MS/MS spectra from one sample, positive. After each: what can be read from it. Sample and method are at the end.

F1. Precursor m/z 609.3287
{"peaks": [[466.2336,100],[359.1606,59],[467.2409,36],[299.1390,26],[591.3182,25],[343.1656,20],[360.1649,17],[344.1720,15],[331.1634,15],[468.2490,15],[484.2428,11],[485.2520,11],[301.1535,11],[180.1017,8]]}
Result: Fragment formulas: 466.2336 C26H32N3O5+, 359.1606 C19H23N2O5+, 299.1390 C17H19N2O3+. Likely formula C33H44N4O7 ([M+H]+, ion C33H45N4O7+). Likely class: Tetrapyrroles and derivatives. Estimated probability 0.97. Elutes at 222 s.

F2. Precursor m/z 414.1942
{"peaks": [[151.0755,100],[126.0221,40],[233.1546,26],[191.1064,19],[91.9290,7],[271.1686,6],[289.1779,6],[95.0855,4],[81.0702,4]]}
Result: Fragment formulas: 151.0755 C9H11O2+, 126.0221 C2H8NO3S+. Likely formula C20H31NO6S ([M+H]+, ion C20H32NO6S+). Likely class: Benzopyrans. Estimated probability 0.95. Elutes at 238 s.
Structure candidates for C20H31NO6S [M+H]+, most likely first: Cc1c(O)cc2c(c1C)OC(C)(CCCC(C)C(=O)NCCS(=O)(=O)O)CC2 (in silico) (21%); none of these (79%)

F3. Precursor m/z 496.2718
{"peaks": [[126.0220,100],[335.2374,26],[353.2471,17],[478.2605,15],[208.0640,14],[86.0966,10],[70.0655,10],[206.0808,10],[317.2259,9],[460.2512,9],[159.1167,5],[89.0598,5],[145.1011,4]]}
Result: Assigned ions: 335.2374 C24H31O+, 126.0220 C2H8NO3S+. The ion is C26H42NO6S+. Likely class: Steroids and steroid derivatives. Estimated probability 1.00. Elutes at 214 s.

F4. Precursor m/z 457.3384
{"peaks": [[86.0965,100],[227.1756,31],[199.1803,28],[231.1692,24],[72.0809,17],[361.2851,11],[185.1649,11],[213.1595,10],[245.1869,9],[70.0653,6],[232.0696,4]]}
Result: Likely formula C23H44N4O5 ([M+H]+, ion C23H45N4O5+). Estimated probability 0.97. Elutes at 215 s.

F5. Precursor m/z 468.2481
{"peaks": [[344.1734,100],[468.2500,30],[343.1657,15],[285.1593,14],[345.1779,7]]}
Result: The ion is C26H34N3O5+. Possibly formed in the source. Estimated probability 0.91. Elutes at 217 s.

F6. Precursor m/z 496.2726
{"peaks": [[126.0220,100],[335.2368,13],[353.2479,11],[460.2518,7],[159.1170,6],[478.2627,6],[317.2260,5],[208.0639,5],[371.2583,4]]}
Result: Main product ions: 460.2518 C26H38NO4S+, 353.2479 C24H33O2+, 335.2368 C24H31O+, 126.0220 C2H8NO3S+. The ion is C26H42NO6S+. Likely class: Steroids and steroid derivatives. Estimated probability 1.00. Elutes at 236 s.

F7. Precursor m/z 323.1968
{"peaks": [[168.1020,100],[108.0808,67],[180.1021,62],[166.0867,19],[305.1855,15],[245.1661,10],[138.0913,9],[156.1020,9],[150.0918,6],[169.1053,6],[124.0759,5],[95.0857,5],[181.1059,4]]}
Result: Assigned ions: 180.1021 C10H14NO2+, 168.1020 C9H14NO2+, 166.0867 C9H12NO2+, 108.0808 C7H10N+. Ion formula probably C17H27N2O4+. Estimated probability 0.64. Elutes at 204 s.

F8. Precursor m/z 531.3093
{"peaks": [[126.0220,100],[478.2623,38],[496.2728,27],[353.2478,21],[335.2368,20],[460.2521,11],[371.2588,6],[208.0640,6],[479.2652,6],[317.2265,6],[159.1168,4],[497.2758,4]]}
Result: Main product ions: 496.2728 C26H42NO6S+, 478.2623 C26H40NO5S+, 126.0220 C2H8NO3S+. Level 3: related to the [M+NH4]+ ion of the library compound, CC(CCC(=O)O)C1CCC2C3C(O)CC4CC(NCCS(=O)(=O)O)CCC4(C)C3CCC12C, with +O -H2 (+13.9793 Da). That gives C26H43NO7S ([M+NH4]+). The formula is firmer than the structure. Elutes at 233 s.

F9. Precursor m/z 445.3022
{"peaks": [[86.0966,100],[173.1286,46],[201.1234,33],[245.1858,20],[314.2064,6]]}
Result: Assigned ions: 201.1234 C9H17N2O3+, 173.1286 C8H17N2O2+, 86.0966 C5H12N+. Likely formula C21H40N4O6 ([M+H]+, ion C21H41N4O6+). Estimated probability 0.99. Elutes at 200 s.

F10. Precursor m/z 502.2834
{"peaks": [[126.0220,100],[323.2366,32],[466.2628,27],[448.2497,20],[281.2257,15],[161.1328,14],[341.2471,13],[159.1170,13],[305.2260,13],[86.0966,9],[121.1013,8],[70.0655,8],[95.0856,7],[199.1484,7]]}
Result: Fragment formulas: 466.2628 C25H40NO5S+, 341.2471 C23H33O2+, 323.2366 C23H31O+, 161.1328 C12H17+, 159.1170 C12H15+, 126.0220 C2H8NO3S+. Likely formula C25H43NO7S ([M+H]+, ion C25H44NO7S+). Estimated probability 0.96. Elutes at 204 s.
Structure candidates for C25H43NO7S [M+H]+, most likely first: CC(CC(=O)NCCS(=O)(=O)O)C1CCC2C3C(O)C(O)C4CC(O)CCC4(C)C3CCC12C (in silico) (13%); CC(CC(=O)NCCS(=O)(=O)O)C1CCC2C3C(O)CC4CC(O)CCC4(C)C3CC(O)C12C (6%); CC12CCC(O)CC1CC(O)C1C2CCC2(C)C(C(CO)CC(=O)NCCS(=O)(=O)O)CCC12 (in silico) (3%); none of these (78%)

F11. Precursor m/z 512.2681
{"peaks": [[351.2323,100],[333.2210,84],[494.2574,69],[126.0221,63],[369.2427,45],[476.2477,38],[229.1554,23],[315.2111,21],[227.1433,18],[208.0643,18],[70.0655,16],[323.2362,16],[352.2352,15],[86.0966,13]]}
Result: Fragment formulas: 494.2574 C26H40NO6S+, 351.2323 C24H31O2+, 333.2210 C24H29O+. Likely formula C26H41NO7S ([M+H]+, ion C26H42NO7S+). Likely class: Steroids and steroid derivatives. Estimated probability 0.76. Elutes at 218 s.

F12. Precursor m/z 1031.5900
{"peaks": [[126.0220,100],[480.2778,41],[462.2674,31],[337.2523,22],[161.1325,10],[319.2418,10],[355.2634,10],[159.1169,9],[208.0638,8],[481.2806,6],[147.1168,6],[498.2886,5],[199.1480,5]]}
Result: Main product ions: 480.2778 C26H42NO5S+, 462.2674 C26H40NO4S+, 161.1325 C12H17+, 126.0220 C2H8NO3S+. The ion is C52H91N2O14S2+. Likely class: Steroids and steroid derivatives. Estimated probability 1.00. Elutes at 222 s.
Structure candidates for C26H45NO7S [2M+H]+, most likely first: taurohyocholic acid, CC(CCC(=O)NCCS(=O)(=O)O)C1CCC2C3C(O)C(O)C4CC(O)CCC4(C)C3CCC12C (30%); none of these (70%)

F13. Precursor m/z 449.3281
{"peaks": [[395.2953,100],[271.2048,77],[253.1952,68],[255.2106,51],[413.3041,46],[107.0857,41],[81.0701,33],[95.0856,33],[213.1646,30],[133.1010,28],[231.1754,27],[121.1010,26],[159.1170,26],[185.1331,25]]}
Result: Fragment formulas: 413.3041 C27H41O3+, 395.2953 C27H39O2+, 271.2048 C19H27O+, 255.2106 C19H27+. The ion is C27H45O5+. Likely class: Steroids and steroid derivatives. Estimated probability 1.00. Elutes at 242 s.
Structure candidates, most likely first: CC(CCC(O)C(C)C1C(O)CC2C3C(O)CC4CC(O)CCC4(C)C3CCC21C)C(=O)O as [M+H-H2O]+ (17%); CC(CCC(O)C(C)C1CCC2C3C(O)CC4CC(O)CCC4(C)C3CC(O)C12C)C(=O)O as [M+H-H2O]+ (9%); CC1CCC(C(C)C2CCC3C4C(O)CC5CC(O)CCC5(C)C4CC(O)C23C)OC1=O as [M+H]+ (3%); CC(CCC(O)C(C)C(=O)O)C1C(O)CC2C3C(O)CC4CC(O)CCC4(C)C3CCC21C as [M+H-H2O]+ (3%); none of these (68%)

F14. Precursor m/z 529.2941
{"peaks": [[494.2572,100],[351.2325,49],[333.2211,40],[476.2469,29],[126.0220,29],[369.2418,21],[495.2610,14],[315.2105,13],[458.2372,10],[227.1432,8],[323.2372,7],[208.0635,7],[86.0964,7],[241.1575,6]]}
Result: Main product ions: 494.2572 C26H40NO6S+, 476.2469 C26H38NO5S+, 458.2372 C26H36NO4S+, 227.1432 C16H19O+, 208.0635 C7H14NO4S+, 126.0220 C2H8NO3S+. Likely formula C26H41NO7S ([M+NH4]+, ion C26H45N2O7S+). Likely class: Steroids and steroid derivatives. Estimated probability 0.94. Elutes at 219 s.

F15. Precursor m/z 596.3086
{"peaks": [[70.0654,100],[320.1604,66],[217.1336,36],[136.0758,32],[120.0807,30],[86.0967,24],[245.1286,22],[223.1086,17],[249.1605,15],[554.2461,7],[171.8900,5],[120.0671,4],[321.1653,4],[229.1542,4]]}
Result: Fragment formulas: 320.1604 C16H22N3O4+, 217.1336 C13H17N2O+, 136.0758 C8H10NO+, 70.0654 C4H8N+. Likely formula C31H41N5O7 ([M+H]+, ion C31H42N5O7+). Estimated probability 0.92. Elutes at 204 s.
Structure candidates for C31H41N5O7 [M+H]+, most likely first: CCC(C)C(NC(=O)C(N)Cc1ccc(O)cc1)C(=O)N1CCCC1C(=O)NC(Cc1ccccc1)C(=O)NCC(=O)O (in silico) (16%); CC(C)CC(NC(=O)C(N)Cc1ccc(O)cc1)C(=O)N1CCCC1C(=O)NC(Cc1ccccc1)C(=O)NCC(=O)O (in silico) (3%); none of these (81%)

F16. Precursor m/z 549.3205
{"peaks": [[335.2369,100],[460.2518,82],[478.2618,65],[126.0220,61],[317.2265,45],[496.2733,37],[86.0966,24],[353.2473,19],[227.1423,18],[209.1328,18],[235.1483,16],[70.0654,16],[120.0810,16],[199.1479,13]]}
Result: The ion is C26H49N2O8S+. Another ion of the same compound would help confirm this. Estimated probability 0.94. Elutes at 200 s.

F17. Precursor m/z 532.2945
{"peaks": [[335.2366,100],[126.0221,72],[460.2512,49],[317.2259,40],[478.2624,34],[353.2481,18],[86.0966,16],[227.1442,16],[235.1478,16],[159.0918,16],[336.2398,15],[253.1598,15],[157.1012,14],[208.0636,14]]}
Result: Assigned ions: 478.2624 C26H40NO5S+, 460.2512 C26H38NO4S+, 353.2481 C24H33O2+, 335.2366 C24H31O+, 317.2259 C24H29+, 126.0221 C2H8NO3S+. Likely formula C26H45NO8S ([M+H]+, ion C26H46NO8S+). Estimated probability 0.96. Elutes at 201 s.
Structure candidates for C26H45NO8S [M+H]+, most likely first: CC(CCC(=O)NCCS(=O)(=O)O)C1CCC2(O)C3C(O)CC4CC(O)CC(O)C4(C)C3CCC12C (4%); CC(CCC(=O)NCCS(=O)(=O)O)C1CCC2C3C(O)C(O)C4CC(O)CCC4(C)C3CC(O)C12C (in silico) (3%); CC(CCC(=O)NCCS(=O)(=O)O)C1CCC2C3C(O)CC4CC(O)CC(O)C4(C)C3CC(O)C12C (in silico) (3%); none of these (90%)

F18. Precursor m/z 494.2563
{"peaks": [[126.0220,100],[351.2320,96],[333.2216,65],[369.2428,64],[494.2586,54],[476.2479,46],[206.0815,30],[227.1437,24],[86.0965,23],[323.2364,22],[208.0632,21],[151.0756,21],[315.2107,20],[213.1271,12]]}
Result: Peaks explained: 351.2320 C24H31O2+, 333.2216 C24H29O+, 126.0220 C2H8NO3S+. The ion is C26H40NO6S+. Likely class: Steroids and steroid derivatives. Estimated probability 0.99. May be an in-source fragment of F14. Elutes at 219 s.

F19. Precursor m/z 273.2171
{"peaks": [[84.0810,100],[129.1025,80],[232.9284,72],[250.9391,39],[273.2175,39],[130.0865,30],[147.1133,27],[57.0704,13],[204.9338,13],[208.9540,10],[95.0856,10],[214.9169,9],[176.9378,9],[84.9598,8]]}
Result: Likely formula C14H28N2O3 ([M+H]+, ion C14H29N2O3+). Likely class: Carboxylic acids and derivatives. Estimated probability 0.98. Elutes at 199 s.
Structure candidates for C14H28N2O3 [M+H]+, most likely first: N(6)-(Octanoyl)lysine, CCCCCCCC(=O)NCCCCC(N)C(=O)O (28%); Lys-C8:0, CCCCCCCC(=O)NC(CCCCN)C(=O)O (22%); none of these (50%)

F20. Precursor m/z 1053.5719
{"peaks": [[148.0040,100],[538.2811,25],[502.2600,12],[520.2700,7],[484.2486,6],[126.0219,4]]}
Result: The ion is C52H90N2NaO14S2+. Likely class: Steroids and steroid derivatives. Estimated probability 1.00. Elutes at 222 s.
Structure candidates for C26H45NO7S [2M+Na]+, most likely first: taurohyocholic acid, CC(CCC(=O)NCCS(=O)(=O)O)C1CCC2C3C(O)C(O)C4CC(O)CCC4(C)C3CCC12C (13%); Taurocholic acid, CC(CCC(=O)NCCS(=O)(=O)O)C1CCC2C3C(O)CC4CC(O)CCC4(C)C3CC(O)C12C (7%); none of these (80%)

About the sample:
Organism or sample type: Mus musculus
Acquired on: Q Exactive
Preparation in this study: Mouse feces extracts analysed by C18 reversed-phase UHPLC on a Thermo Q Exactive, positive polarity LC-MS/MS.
Sample: medium: high-fat diet; material: feces; genotype: Fpr1 knockout
Project: SEED - Fpr1
